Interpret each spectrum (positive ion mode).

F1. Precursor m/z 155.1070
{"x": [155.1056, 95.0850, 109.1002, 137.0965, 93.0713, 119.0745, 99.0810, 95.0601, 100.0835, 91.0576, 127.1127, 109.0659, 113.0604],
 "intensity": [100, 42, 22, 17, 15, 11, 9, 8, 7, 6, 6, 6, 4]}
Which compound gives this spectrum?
The ion is C9H15O2+. Class: Lactones. Elutes at 222 s.
Peaks: 93.0713 C7H9+ (C2H6O2 lost) | 95.0850 C7H11+ (C2H4O2 lost) | 99.0810 C6H11O+ (C3H4O lost) | 109.0659 C7H9O+ (C2H6O lost) | 109.1002 C8H13+ (CH2O2 lost) | 113.0604 C6H9O2+ (C3H6 lost) | 127.1127 C8H15O+ (CO lost) | 137.0965 C9H13O+ (H2O lost) | 155.1056 C9H15O2+ (precursor)

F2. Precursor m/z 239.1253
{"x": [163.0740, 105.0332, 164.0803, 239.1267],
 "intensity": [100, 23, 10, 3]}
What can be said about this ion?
Ion C13H19O4+, likely [M+H]+ of C13H18O4; structure open. Class: Benzene and substituted derivatives. Elutes at 235 s.
Peaks: 105.0332 C7H5O+ (C6H14O3 lost) | 163.0740 C10H11O2+ (C3H8O2 lost) | 239.1267 C13H19O4+ (precursor)
Ranked candidates for C13H18O4 [M+H]+: 1-(2-hydroxypropoxy)propan-2-yl benzoate, CC(O)COCC(C)OC(=O)c1ccccc1, p=30% | 3-(3-hydroxypropoxy)propyl benzoate, O=C(OCCCOCCCO)c1ccccc1, p=12% | 2-(2-hydroxypropoxy)propyl benzoate, CC(O)COC(C)COC(=O)c1ccccc1, p=6% | 1-(1-hydroxypropan-2-yloxy)propan-2-yl benzoate, CC(CO)OCC(C)OC(=O)c1ccccc1, p=6% | 2-(1-hydroxypropan-2-yloxy)propyl benzoate, CC(CO)OC(C)COC(=O)c1ccccc1, p=3% | something else, p=43%

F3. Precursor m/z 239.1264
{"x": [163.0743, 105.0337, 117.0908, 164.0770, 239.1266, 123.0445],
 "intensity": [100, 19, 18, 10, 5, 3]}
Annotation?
Ion C13H19O4+, likely [M+H]+ of C13H18O4; structure open. Class: Benzene and substituted derivatives. Elutes at 245 s.
Peaks: 105.0337 C7H5O+ (C6H14O3 lost) | 117.0908 C6H13O2+ (C7H6O2 lost) | 163.0743 C10H11O2+ (C3H8O2 lost) | 239.1266 C13H19O4+ (precursor)
Ranked candidates for C13H18O4 [M+H]+: 1-(2-hydroxypropoxy)propan-2-yl benzoate, CC(O)COCC(C)OC(=O)c1ccccc1, p=30% | 3-(3-hydroxypropoxy)propyl benzoate, O=C(OCCCOCCCO)c1ccccc1, p=12% | 2-(2-hydroxypropoxy)propyl benzoate, CC(O)COC(C)COC(=O)c1ccccc1, p=6% | 1-(1-hydroxypropan-2-yloxy)propan-2-yl benzoate, CC(CO)OCC(C)OC(=O)c1ccccc1, p=6% | 2-(1-hydroxypropan-2-yloxy)propyl benzoate, CC(CO)OC(C)COC(=O)c1ccccc1, p=3% | something else, p=43%

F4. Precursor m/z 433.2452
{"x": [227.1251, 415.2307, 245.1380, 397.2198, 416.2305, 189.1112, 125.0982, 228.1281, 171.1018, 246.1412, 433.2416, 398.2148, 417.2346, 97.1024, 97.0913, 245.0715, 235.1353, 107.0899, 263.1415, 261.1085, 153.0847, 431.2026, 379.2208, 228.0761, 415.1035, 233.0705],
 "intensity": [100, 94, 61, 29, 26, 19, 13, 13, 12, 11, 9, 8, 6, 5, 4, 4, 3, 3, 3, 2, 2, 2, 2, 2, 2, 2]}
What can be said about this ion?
Best ion formula, uncertain: C21H37O9+. Elutes at 259 s.
Peaks: 97.1024 C7H13+ | 171.1018 C9H15O3+ | 189.1112 C9H17O4+ | 227.1251 C12H19O4+ | 245.1380 C12H21O5+ (C9H16O4 lost) | 397.2198 C21H33O7+ (2 H2O lost) | 415.2307 C21H35O8+ (H2O lost) | 433.2416 C21H37O9+ (precursor)

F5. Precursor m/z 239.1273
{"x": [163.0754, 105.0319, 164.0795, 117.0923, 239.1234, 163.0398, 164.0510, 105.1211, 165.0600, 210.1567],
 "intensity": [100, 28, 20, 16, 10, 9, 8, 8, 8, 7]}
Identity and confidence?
Ion C13H19O4+, likely [M+H]+ of C13H18O4; structure open. Class: Benzene and substituted derivatives. Elutes at 266 s.
Peaks: 105.0319 C7H5O+ (C6H14O3 lost) | 117.0923 C6H13O2+ (C7H6O2 lost) | 163.0754 C10H11O2+ (C3H8O2 lost)
Ranked candidates for C13H18O4 [M+H]+: 1-(2-hydroxypropoxy)propan-2-yl benzoate, CC(O)COCC(C)OC(=O)c1ccccc1, p=30% | 3-(3-hydroxypropoxy)propyl benzoate, O=C(OCCCOCCCO)c1ccccc1, p=12% | 2-(2-hydroxypropoxy)propyl benzoate, CC(O)COC(C)COC(=O)c1ccccc1, p=6% | 1-(1-hydroxypropan-2-yloxy)propan-2-yl benzoate, CC(CO)OCC(C)OC(=O)c1ccccc1, p=6% | 2-(1-hydroxypropan-2-yloxy)propyl benzoate, CC(CO)OC(C)COC(=O)c1ccccc1, p=3% | something else, p=43%

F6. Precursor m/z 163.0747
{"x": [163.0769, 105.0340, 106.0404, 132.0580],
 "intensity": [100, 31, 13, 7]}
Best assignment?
The ion is C10H11O2+. May be an in-source fragment. Elutes at 267 s.
Peaks: 105.0340 C7H5O+ (C3H6O lost) | 163.0769 C10H11O2+ (precursor)

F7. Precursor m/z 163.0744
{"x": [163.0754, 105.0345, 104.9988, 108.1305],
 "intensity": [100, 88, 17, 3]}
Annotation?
The ion is C10H11O2+. May be an in-source fragment. Elutes at 270 s.
Peaks: 105.0345 C7H5O+ (C3H6O lost) | 163.0754 C10H11O2+ (precursor)

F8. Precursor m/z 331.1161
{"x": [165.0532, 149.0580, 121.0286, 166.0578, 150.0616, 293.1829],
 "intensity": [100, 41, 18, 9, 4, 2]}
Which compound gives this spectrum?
Ion C18H19O6+, likely [M+H]+ of C18H18O6; structure open. Class: Benzene and substituted derivatives. Elutes at 276 s.
Peaks: 121.0286 C7H5O2+ | 149.0580 C9H9O2+ (C9H10O4 lost) | 165.0532 C9H9O3+ (C9H10O3 lost)
Ranked candidates for C18H18O6 [M+H]+: O=C(OCCOCCOC(=O)c1ccc(O)cc1)c1ccccc1 (in silico), p=15% | O=C(OCCOCCOC(=O)c1ccccc1O)c1ccccc1 (in silico), p=3% | something else, p=82%

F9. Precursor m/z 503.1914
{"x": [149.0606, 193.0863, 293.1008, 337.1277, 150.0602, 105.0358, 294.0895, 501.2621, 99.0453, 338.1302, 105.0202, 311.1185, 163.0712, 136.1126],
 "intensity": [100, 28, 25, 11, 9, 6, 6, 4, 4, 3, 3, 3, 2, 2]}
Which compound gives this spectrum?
Ion C26H31O10+, likely [M+H]+ of C26H30O10; structure open. Elutes at 333 s.
Peaks: 149.0606 C9H9O2+ | 193.0863 C11H13O3+ | 293.1008 C15H17O6+ | 337.1277 C17H21O7+ (C9H10O3 lost)
Ranked candidates for C26H30O10 [M+H]+: O=C(CCC(=O)OCCOCCOC(=O)c1ccccc1)OCCOCCOC(=O)c1ccccc1 (in silico), p=22% | something else, p=78%

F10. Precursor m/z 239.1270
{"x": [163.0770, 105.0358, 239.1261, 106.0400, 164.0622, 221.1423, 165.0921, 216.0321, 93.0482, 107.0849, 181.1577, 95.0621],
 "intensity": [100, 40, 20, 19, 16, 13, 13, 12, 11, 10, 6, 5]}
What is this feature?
Ion C13H19O4+, likely [M+H]+ of C13H18O4; structure open. Class: Benzene and substituted derivatives. Elutes at 343 s.
Peaks: 107.0849 C8H11+ (C5H8O4 lost) | 163.0770 C10H11O2+ (C3H8O2 lost) | 165.0921 C10H13O2+ (C3H6O2 lost) | 239.1261 C13H19O4+ (precursor)
Ranked candidates for C13H18O4 [M+H]+: 1-(2-hydroxypropoxy)propan-2-yl benzoate, CC(O)COCC(C)OC(=O)c1ccccc1, p=19% | 1-(1-hydroxypropan-2-yloxy)propan-2-yl benzoate, CC(CO)OCC(C)OC(=O)c1ccccc1, p=9% | 2-(2-hydroxypropoxy)propyl benzoate, CC(O)COC(C)COC(=O)c1ccccc1, p=8% | 3-(3-hydroxypropoxy)propyl benzoate, O=C(OCCCOCCCO)c1ccccc1, p=6% | 2-(1-hydroxypropan-2-yloxy)propyl benzoate, CC(CO)OC(C)COC(=O)c1ccccc1, p=4% | something else, p=54%

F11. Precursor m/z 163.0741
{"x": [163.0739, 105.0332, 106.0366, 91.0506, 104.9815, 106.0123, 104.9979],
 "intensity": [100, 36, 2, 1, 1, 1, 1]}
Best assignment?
The ion is C10H11O2+. May be an in-source fragment. Elutes at 354 s.
Peaks: 105.0332 C7H5O+ (C3H6O lost) | 163.0739 C10H11O2+ (precursor)

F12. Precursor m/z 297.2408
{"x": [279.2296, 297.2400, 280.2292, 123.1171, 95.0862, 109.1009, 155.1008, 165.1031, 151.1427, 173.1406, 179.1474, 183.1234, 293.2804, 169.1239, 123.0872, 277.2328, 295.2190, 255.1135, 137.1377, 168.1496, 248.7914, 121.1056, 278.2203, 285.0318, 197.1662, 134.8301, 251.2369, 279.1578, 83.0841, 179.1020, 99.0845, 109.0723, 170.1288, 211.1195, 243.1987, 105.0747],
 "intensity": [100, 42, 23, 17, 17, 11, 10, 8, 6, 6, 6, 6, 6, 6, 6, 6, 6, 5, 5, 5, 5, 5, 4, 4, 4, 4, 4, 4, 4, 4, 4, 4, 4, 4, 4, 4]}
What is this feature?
The ion is C18H33O3+. Elutes at 377 s.
Peaks: 83.0841 C6H11+ | 95.0862 C7H11+ | 109.1009 C8H13+ (C10H20O3 lost) | 123.1171 C9H15+ (C9H18O3 lost) | 169.1239 C10H17O2+ (C8H16O lost) | 251.2369 C17H31O+ (CH2O2 lost) | 279.2296 C18H31O2+ (H2O lost) | 297.2400 C18H33O3+ (precursor)

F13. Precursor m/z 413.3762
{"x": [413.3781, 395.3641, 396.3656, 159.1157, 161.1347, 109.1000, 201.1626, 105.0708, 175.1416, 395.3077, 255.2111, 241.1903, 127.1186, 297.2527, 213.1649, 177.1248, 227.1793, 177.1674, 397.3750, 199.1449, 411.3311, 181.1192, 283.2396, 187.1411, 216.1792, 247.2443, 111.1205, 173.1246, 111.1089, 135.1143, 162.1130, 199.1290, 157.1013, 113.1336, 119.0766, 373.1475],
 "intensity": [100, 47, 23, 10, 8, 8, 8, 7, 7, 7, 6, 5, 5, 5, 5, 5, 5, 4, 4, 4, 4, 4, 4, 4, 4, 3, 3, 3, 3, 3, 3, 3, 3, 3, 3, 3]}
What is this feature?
The ion is C29H49O+. Class: Steroids and steroid derivatives. Elutes at 472 s.
Peaks: 105.0708 C8H9+ | 109.1000 C8H13+ | 113.1336 C8H17+ | 157.1013 C12H13+ | 159.1157 C12H15+ | 201.1626 C15H21+ | 213.1649 C16H21+ | 227.1793 C17H23+ (C12H26O lost) | 247.2443 C18H31+ (C11H18O lost) | 255.2111 C19H27+ (C10H22O lost) | 283.2396 C21H31+ (C8H18O lost) | 395.3641 C29H47+ (H2O lost) | 413.3781 C29H49O+ (precursor)
Ranked candidates for C29H48O [M+H]+: C=CCC(C)CCCC(C)C1CCC2C3=C(CCC21C)C1(C)CCC(O)CC1CC3, p=9% | Vitamin D5, C=C1CCC(O)CC1=CC=C1CCCC2(C)C1CCC2C(C)CCC(CC)C(C)C, p=7% | Conicasterol, C=C1C(O)CCC2(C)C1CCC1=C3CCC(C(C)CCC(C)C(C)C)C3(C)CCC12, p=6% | 4,4-dimethyl-8,14-cholestadien-3beta-ol, CC(C)CCCC(C)C1CC=C2C3=C(CCC21C)C1(C)CCC(O)C(C)(C)C1CC3, p=5% | something else, p=73%

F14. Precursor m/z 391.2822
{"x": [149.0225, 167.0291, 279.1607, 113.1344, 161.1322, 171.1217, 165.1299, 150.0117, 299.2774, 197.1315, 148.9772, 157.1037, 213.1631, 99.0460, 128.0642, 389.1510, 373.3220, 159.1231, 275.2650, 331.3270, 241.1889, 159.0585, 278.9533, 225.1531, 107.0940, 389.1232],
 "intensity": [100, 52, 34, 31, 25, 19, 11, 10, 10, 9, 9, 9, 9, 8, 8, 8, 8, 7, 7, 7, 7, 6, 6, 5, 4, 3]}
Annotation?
Ion C24H39O4+, likely [M+H]+ of C24H38O4; structure open. Class: Benzene and substituted derivatives. Elutes at 504 s.
Peaks: 149.0225 C8H5O3+ | 161.1322 C12H17+ | 197.1315 C15H17+ (C9H22O4 lost) | 213.1631 C16H21+ (C8H18O4 lost) | 279.1607 C16H23O4+ (C8H16 lost)
Ranked candidates for C24H38O4 [M+H]+: Dioctyl Phthalate, CCCCCCCCOC(=O)c1ccccc1C(=O)OCCCCCCCC, p=10% | Bis(2-ethylhexyl) terephthalate, CCCCC(CC)COC(=O)c1ccc(C(=O)OCC(CC)CCCC)cc1, p=5% | something else, p=85%

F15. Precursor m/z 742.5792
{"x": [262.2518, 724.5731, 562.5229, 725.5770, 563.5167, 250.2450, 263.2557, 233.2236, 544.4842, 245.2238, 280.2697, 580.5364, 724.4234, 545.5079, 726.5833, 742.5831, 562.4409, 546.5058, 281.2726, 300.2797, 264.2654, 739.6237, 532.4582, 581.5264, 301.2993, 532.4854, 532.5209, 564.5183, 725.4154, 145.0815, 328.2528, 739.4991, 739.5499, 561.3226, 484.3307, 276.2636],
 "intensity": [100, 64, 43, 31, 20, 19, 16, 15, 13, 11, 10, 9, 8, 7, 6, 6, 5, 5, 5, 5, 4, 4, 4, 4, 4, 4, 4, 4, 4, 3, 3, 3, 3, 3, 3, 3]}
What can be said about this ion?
Ion C42H80NO9+, likely [M+H]+ of C42H79NO9; structure open. Class: Sphingolipids. Elutes at 538 s.
Peaks: 233.2236 C17H29+ | 245.2238 C18H29+ | 262.2518 C18H32N+ | 264.2654 C18H34N+ | 532.4582 C30H62NO6+ | 562.5229 C36H68NO3+ (C6H12O6 lost) | 563.5167 C40H67O+ (C2H13NO8 lost) | 580.5364 C36H70NO4+ (C6H10O5 lost) | 581.5264 C40H69O2+ (C2H11NO7 lost) | 724.5731 C42H78NO8+ (H2O lost) | 742.5831 C42H80NO9+ (precursor)

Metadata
Source given for the study: environmental samples
Acquired on: maXis
Run details: material: soil swab near human cadaver; method: reverse phase C18, positive ESI, maXis II; treatment: cadaver decomposition; setting: semi-arid steppe facility
Study: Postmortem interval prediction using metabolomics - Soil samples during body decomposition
